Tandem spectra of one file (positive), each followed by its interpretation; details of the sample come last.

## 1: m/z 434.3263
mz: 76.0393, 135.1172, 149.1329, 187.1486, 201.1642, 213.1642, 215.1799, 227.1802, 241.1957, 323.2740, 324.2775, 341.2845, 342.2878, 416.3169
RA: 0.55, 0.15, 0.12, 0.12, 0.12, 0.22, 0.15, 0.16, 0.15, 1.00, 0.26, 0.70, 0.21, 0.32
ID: Tentative: Glycolithocholic acid (C26H43NO4, [M+H]+), CC(CCC(=O)NCC(=O)O)C1CCC2C3CCC4CC(O)CCC4(C)C3CCC12C, or a close isomer. Belongs to Lipids and lipid-like molecules > Steroids and steroid derivatives. Retention time: 21.6 min.
Annotated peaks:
- m/z 341.2845 C24H37O+
- m/z 323.2740 C24H35+
- m/z 241.1957 C18H25+
- m/z 227.1802 C17H23+
- m/z 215.1799 C16H23+
- m/z 213.1642 C16H21+
- m/z 201.1642 C15H21+
- m/z 187.1486 C14H19+
- m/z 149.1329 C11H17+
- m/z 135.1172 C10H15+
- m/z 76.0393 C2H6NO2+

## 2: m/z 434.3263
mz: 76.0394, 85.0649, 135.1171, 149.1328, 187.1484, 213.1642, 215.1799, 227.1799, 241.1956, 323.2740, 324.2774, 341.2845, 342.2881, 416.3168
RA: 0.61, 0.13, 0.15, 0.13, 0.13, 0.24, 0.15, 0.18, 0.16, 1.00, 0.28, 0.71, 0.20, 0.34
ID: Level 3: C26H43NO4 | [M+H]+ | Glycolithocholic acid or isomer | C1CC2C(CCC3CC(O)CCC32C)C2CCC(C(C)CCC(=O)NCC(=O)O)C12C. (Lipids and lipid-like molecules > Steroids and steroid derivatives). Retention time: 21.7 min.
Annotated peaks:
- m/z 341.2845 C24H37O+
- m/z 323.2740 C24H35+
- m/z 241.1956 C18H25+
- m/z 227.1799 C17H23+
- m/z 215.1799 C16H23+
- m/z 213.1642 C16H21+
- m/z 187.1484 C14H19+
- m/z 149.1328 C11H17+
- m/z 135.1171 C10H15+
- m/z 85.0649 C5H9O+
- m/z 76.0394 C2H6NO2+

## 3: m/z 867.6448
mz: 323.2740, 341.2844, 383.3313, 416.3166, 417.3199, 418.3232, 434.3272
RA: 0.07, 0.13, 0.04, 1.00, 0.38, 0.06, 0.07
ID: Composition C52H87N2O8+; not identified further. Class: Steroids and steroid derivatives. (p = 0.98). Retention time: 21.7 min.
Annotated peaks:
- m/z 434.3272 C26H44NO4+
- m/z 416.3166 C26H42NO3+
- m/z 383.3313 C27H43O+
- m/z 341.2844 C24H37O+
- m/z 323.2740 C24H35+

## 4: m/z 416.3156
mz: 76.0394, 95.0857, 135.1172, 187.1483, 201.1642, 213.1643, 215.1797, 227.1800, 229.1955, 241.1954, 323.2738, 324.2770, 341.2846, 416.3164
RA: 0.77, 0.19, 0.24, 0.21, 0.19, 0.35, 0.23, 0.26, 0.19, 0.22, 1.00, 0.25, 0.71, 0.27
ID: Composition C26H42NO3+; not identified further. Class: Steroids and steroid derivatives. (p = 1.00). Retention time: 21.7 min.
Annotated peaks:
- m/z 416.3164 C26H42NO3+ precursor
- m/z 341.2846 C24H37O+
- m/z 323.2738 C24H35+
- m/z 241.1954 C18H25+
- m/z 229.1955 C17H25+
- m/z 227.1800 C17H23+
- m/z 215.1797 C16H23+
- m/z 213.1643 C16H21+
- m/z 201.1642 C15H21+
- m/z 187.1483 C14H19+
- m/z 135.1172 C10H15+
- m/z 95.0857 C7H11+
- m/z 76.0394 C2H6NO2+

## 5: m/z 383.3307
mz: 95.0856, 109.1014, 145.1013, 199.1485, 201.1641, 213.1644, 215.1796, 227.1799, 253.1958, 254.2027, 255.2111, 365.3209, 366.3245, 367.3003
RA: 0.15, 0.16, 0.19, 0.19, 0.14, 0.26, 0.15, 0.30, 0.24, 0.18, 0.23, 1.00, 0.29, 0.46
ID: C27H43O+; most likely C27H46O3 as [M+H-2H2O]+. No structure assigned. Class: Steroids and steroid derivatives. (p = 0.89). Retention time: 21.8 min.
Annotated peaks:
- m/z 367.3003 C26H39O+
- m/z 365.3209 C27H41+
- m/z 255.2111 C19H27+
- m/z 254.2027 C19H26+•
- m/z 253.1958 C19H25+
- m/z 227.1799 C17H23+
- m/z 215.1796 C16H23+
- m/z 213.1644 C16H21+
- m/z 201.1641 C15H21+
- m/z 199.1485 C15H19+
- m/z 145.1013 C11H13+
- m/z 109.1014 C8H13+
- m/z 95.0856 C7H11+

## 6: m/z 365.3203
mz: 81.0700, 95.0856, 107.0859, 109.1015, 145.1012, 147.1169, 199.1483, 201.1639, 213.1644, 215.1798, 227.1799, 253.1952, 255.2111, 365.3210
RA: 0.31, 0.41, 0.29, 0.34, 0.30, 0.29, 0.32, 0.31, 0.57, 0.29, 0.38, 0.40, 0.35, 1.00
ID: Composition C27H41+; not identified further. This ion alone may not settle the call. (p = 0.97). Retention time: 21.8 min.
Annotated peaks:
- m/z 365.3210 C27H41+ precursor
- m/z 255.2111 C19H27+
- m/z 253.1952 C19H25+
- m/z 227.1799 C17H23+
- m/z 215.1798 C16H23+
- m/z 213.1644 C16H21+
- m/z 201.1639 C15H21+
- m/z 199.1483 C15H19+
- m/z 147.1169 C11H15+
- m/z 145.1012 C11H13+
- m/z 109.1015 C8H13+
- m/z 107.0859 C8H11+
- m/z 95.0856 C7H11+
- m/z 81.0700 C6H9+

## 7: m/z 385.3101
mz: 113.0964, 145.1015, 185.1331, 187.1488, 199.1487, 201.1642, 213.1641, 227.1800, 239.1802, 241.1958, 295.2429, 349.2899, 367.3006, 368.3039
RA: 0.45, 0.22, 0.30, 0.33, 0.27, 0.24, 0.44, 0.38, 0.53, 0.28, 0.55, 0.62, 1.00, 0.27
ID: Composition C26H41O2+; not identified further. Class: Steroids and steroid derivatives. (p = 0.99). Retention time: 21.9 min.
Annotated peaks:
- m/z 367.3006 C26H39O+
- m/z 349.2899 C26H37+
- m/z 295.2429 C22H31+
- m/z 241.1958 C18H25+
- m/z 239.1802 C18H23+
- m/z 227.1800 C17H23+
- m/z 213.1641 C16H21+
- m/z 201.1642 C15H21+
- m/z 199.1487 C15H19+
- m/z 187.1488 C14H19+
- m/z 185.1331 C14H17+
- m/z 145.1015 C11H13+
- m/z 113.0964 C7H13O+

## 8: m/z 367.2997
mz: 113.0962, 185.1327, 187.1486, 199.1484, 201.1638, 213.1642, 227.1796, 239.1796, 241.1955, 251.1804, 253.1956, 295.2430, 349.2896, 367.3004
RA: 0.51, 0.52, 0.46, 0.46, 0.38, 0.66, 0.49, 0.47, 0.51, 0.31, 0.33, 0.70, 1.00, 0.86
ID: Composition C26H39O+; not identified further. Class: Steroids and steroid derivatives. (p = 1.00). Retention time: 21.9 min.
Annotated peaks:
- m/z 367.3004 C26H39O+ precursor
- m/z 349.2896 C26H37+
- m/z 295.2430 C22H31+
- m/z 253.1956 C19H25+
- m/z 251.1804 C19H23+
- m/z 241.1955 C18H25+
- m/z 239.1796 C18H23+
- m/z 227.1796 C17H23+
- m/z 213.1642 C16H21+
- m/z 201.1638 C15H21+
- m/z 199.1484 C15H19+
- m/z 187.1486 C14H19+
- m/z 185.1327 C14H17+
- m/z 113.0962 C7H13O+

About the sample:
Acquired on: maXis
Preparation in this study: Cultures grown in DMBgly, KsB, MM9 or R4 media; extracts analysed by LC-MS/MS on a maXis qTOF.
Sample metadata: medium: KsB; run type: medium control
Title: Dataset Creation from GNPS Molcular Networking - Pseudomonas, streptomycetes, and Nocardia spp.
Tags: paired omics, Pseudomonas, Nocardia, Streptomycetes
